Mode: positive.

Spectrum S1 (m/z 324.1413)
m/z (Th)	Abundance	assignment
81.0700	171	C6H9+
115.0390	119	C5H7O3+
123.1168	547	C9H15+
133.0495	34
155.0315	999	C5H8NaO4+
232.9276	29
277.1407	628
278.1443	46
279.1199	41	C13H20NaO5+ (CH3NO lost)
324.1414	322	precursor
C14H23NNaO6+; most likely C14H23NO6 as [M+Na]+. No structure assigned. Class: Fatty Acyls. Confidence 0.97. tR 332 s.

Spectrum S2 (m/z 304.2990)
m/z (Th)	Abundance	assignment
58.0656	160	C3H8N+
91.0542	465	C7H7+
92.0575	14
212.2371	246	C14H30N+ (C7H8 lost)
213.2408	16
304.2991	999	precursor
[M]+ of C21H38N: Benzododecinium, CCCCCCCCCCCC[N+](C)(C)Cc1ccccc1, or an isomer much like it. Confidence 0.97. tR 375 s.
Structure candidates for C21H38N [M]+, most likely first: Benzododecinium, CCCCCCCCCCCC[N+](C)(C)Cc1ccccc1: 0.97; something else: 0.03

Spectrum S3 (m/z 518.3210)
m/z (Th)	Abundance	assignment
86.0964	151	C5H12N+
104.1070	999	C5H14NO+
105.1105	23
146.9819	147	C2H5NaO4P+
313.2725	76	C19H37O3+
459.2484	378	C21H41NaO7P+ (C3H9N lost)
460.2544	37
518.3200	107	precursor
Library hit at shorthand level: LPC 16:0 | C24H50NO7P | [M+Na]+. Branching and the place of the chain on the backbone are not determined. tR 376 s.

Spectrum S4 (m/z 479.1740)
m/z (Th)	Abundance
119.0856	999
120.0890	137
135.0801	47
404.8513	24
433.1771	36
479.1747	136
No confident match or formula. tR 388 s.

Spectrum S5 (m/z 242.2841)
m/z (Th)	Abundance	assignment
57.0704	328	C4H9+
70.9583	9
71.0858	268	C5H11+
84.9598	8
85.1013	156	C6H13+
91.0574	22
93.0367	8
167.0552	12
222.0196	21
242.2843	999	precursor
Composition C16H36N+; not identified further. Class: Organonitrogen compounds. Confidence 1.00. tR 399 s.

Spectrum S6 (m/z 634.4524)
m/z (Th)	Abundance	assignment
57.0703	104	C4H9+ (*CCCC)
71.0858	287	C5H11+ (*CCCCC)
85.1012	145	C6H13+ (*CCCCCC)
87.0440	189	C4H7O2+
89.0598	999	C4H9O2+ (*CCOCCO)
121.0649	180	C8H9O+
133.0861	583	C6H13O3+ (*CCOCCOCCO)
177.1122	128	C8H17O4+ (*CCOCCOCCOCCO)
247.2056	183	C17H27O+ (*CCOc1ccc(CCCCCCCCC)cc1)
291.2307	242	C19H31O2+ (*CCOCCOc1ccc(CCCCCCCCC)cc1)
[M+NH4]+, C33H60O10, CCCCCCCCCc1ccc(OCCOCCOCCOCCOCCOCCOCCOCCOCCO)cc1, Nonoxynol-9 [level 2]. tR 407 s.

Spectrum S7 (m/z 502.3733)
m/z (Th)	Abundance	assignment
71.0857	302	C5H11+
85.1012	210	C6H13+
89.0598	999
121.0648	426	C8H9O+
133.0860	560
165.0909	418	C10H13O2+
177.1125	198
247.2056	194	C17H27O+
291.2312	264
359.2068	358	C18H31O7+
Composition C27H52NO7+; not identified further. Confidence 1.00. tR 409 s.

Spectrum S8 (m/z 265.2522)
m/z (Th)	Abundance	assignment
69.0702	603	C5H9+
81.0701	532	C6H9+
83.0857	519	C6H11+
95.0855	614	C7H11+
97.1012	468	C7H13+
109.1012	388	C8H13+
121.1012	386	C9H13+
135.1168	411	C10H15+
247.2421	550	C18H31+ (H2O lost)
265.2524	999	precursor
Composition C18H33O+; not identified further. Class: Fatty Acyls. Confidence 1.00. tR 412 s.

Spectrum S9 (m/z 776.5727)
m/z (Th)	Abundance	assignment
57.0703	229	C4H9+
71.0858	251	C5H11+
73.0650	98	C4H9O+
85.1013	137	C6H13+
87.0442	123	C4H7O2+
89.0597	999	C4H9O2+
117.0910	102	C6H13O2+
133.0859	476	C6H13O3+
177.1119	121	C8H17O4+
257.2477	50	C16H33O2+
C38H82NO14+; most likely C38H78O14 as [M+NH4]+. No structure assigned. Class: Organooxygen compounds. Confidence 0.93. tR 414 s.
Structure candidates for C38H78O14 [M+NH4]+, most likely first: CCCCCCCCCCCCOCCOCCOCCOCCOCCOCCOCCOCCOCCOCCOCCOCCOCCO: 0.47; something else: 0.53

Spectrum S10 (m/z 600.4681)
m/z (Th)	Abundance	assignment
57.0703	261	C4H9+
71.0858	232	C5H11+
73.0650	75	C4H9O+
85.1012	175	C6H13+
87.0441	66	C4H7O2+
89.0597	999	C4H9O2+
117.0909	64	C6H13O2+
133.0859	507	C6H13O3+
177.1121	145	C8H17O4+
257.2473	52	C16H33O2+
Putatively Polidocanol (C30H62O10, [M+NH4]+): CCCCCCCCCCCCOCCOCCOCCOCCOCCOCCOCCOCCOCCO Branching and double-bond position are not determined by this spectrum. tR 417 s.

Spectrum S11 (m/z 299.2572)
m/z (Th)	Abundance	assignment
57.0703	683	C4H9+
69.0701	679	C5H9+
71.0858	481	C5H11+
81.0700	582	C6H9+
83.0856	953	C6H11+
85.1013	793	C6H13+
95.0855	783	C7H11+
97.1012	999	C7H13+
113.0961	668	C7H13O+
299.2577	527	precursor
Composition C18H35O3+; not identified further. Confidence 1.00. tR 419 s.

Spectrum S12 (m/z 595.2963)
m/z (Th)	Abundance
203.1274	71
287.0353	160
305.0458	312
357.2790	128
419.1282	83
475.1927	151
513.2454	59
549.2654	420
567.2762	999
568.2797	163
No confident match or formula. tR 433 s.

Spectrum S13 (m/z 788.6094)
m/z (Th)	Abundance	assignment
57.0703	208	C4H9+
71.0858	242	C5H11+
73.0650	81	C4H9O+
85.1012	179	C6H13+
87.0441	127	C4H7O2+
89.0597	999	C4H9O2+
97.1012	72	C7H13+
117.0908	93	C6H13O2+
133.0858	549	C6H13O3+
177.1120	156	C8H17O4+
C40H86NO13+; most likely C40H82O13 as [M+NH4]+. No structure assigned. Class: Organooxygen compounds. Confidence 0.99. tR 497 s.
Structure candidates for C40H82O13 [M+NH4]+, most likely first: CCCCCCCCCCCCCCCCOCCOCCOCCOCCOCCOCCOCCOCCOCCOCCOCCOCCO: 0.30; something else: 0.70

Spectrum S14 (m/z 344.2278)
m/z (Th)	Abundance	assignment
89.0598	999	C4H9O2+ (*CCOCCO)
105.0336	88	C7H5O+
133.0859	699	C6H13O3+ (*CCOCCOCCO)
163.0754	164	C10H11O2+
168.0275	39
177.1124	179	C8H17O4+ (*CCOCCOCCOCCO)
266.3108	48
276.2855	38
317.8225	39
327.2007	373	C14H31O8+ (NH3 lost)
heptaethylene glycol, OCCOCCOCCOCCOCCOCCOCCO; C14H30O8, [M+NH4]+. No standard was run. Class: Organooxygen compounds. Confidence 0.93. tR 501 s.
Structure candidates for C14H30O8 [M+NH4]+, most likely first: heptaethylene glycol, OCCOCCOCCOCCOCCOCCOCCO: 0.93; something else: 0.07

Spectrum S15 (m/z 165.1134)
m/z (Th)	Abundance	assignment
59.0608	45	C2H7N2+
80.9479	26
83.0605	403	C4H7N2+ (C4H6N2 lost)
107.0603	599	C6H7N2+ (C2H6N2 lost)
120.0808	92
124.0869	855	C6H10N3+ (C2H3N lost)
125.0712	49
125.0817	30
148.0868	999	C8H10N3+ (NH3 lost)
165.1135	924	precursor
Composition C8H13N4+; not identified further. Confidence 1.00. tR 530 s.

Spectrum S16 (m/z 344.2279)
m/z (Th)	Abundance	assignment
82.9451	49
89.0597	999	C4H9O2+ (*CCOCCO)
105.0336	76	C7H5O+
107.9668	49
133.0858	618	C6H13O3+ (*CCOCCOCCO)
140.0686	45
162.9073	69
163.0755	132	C10H11O2+
177.1122	138	C8H17O4+ (*CCOCCOCCOCCO)
327.2004	255	C14H31O8+ (NH3 lost)
heptaethylene glycol, OCCOCCOCCOCCOCCOCCOCCO; C14H30O8, [M+NH4]+. No standard was run. Class: Organooxygen compounds. Confidence 0.93. tR 532 s.
Structure candidates for C14H30O8 [M+NH4]+, most likely first: heptaethylene glycol, OCCOCCOCCOCCOCCOCCOCCO: 0.93; something else: 0.07

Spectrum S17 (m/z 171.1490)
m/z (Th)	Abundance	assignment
62.9821	403
72.0447	537	C3H6NO+ (C6H13N lost)
83.0859	175	C6H11+ (C3H8N2O lost)
89.0709	785	C3H9N2O+ (C6H10 lost)
108.8693	32
129.9875	156
130.0612	237
171.1490	999	precursor
C9H19N2O+; most likely C9H18N2O as [M+H]+. No structure assigned. Confidence 0.96. tR 537 s.
Structure candidates for C9H18N2O [M+H]+, most likely first: 3-Cyclohexyl-1,1-dimethylurea, CN(C)C(=O)NC1CCCCC1: 0.17; something else: 0.83

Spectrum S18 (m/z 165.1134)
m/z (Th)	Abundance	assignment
59.0608	33
80.9483	40
83.0604	471	C4H7N2+ (C4H6N2 lost)
107.0602	499	C6H7N2+ (C2H6N2 lost)
120.0805	34
124.0869	999	C6H10N3+ (C2H3N lost)
125.0706	65
148.0867	889	C8H10N3+ (NH3 lost)
149.0710	30
165.1136	924	precursor
Composition C8H13N4+; not identified further. Confidence 1.00. tR 561 s.

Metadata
Mass spectrometer: Q Exactive
Study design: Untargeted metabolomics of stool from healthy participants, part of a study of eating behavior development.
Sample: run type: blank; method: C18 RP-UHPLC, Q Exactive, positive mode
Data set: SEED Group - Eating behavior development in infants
Tags: Metabolomics
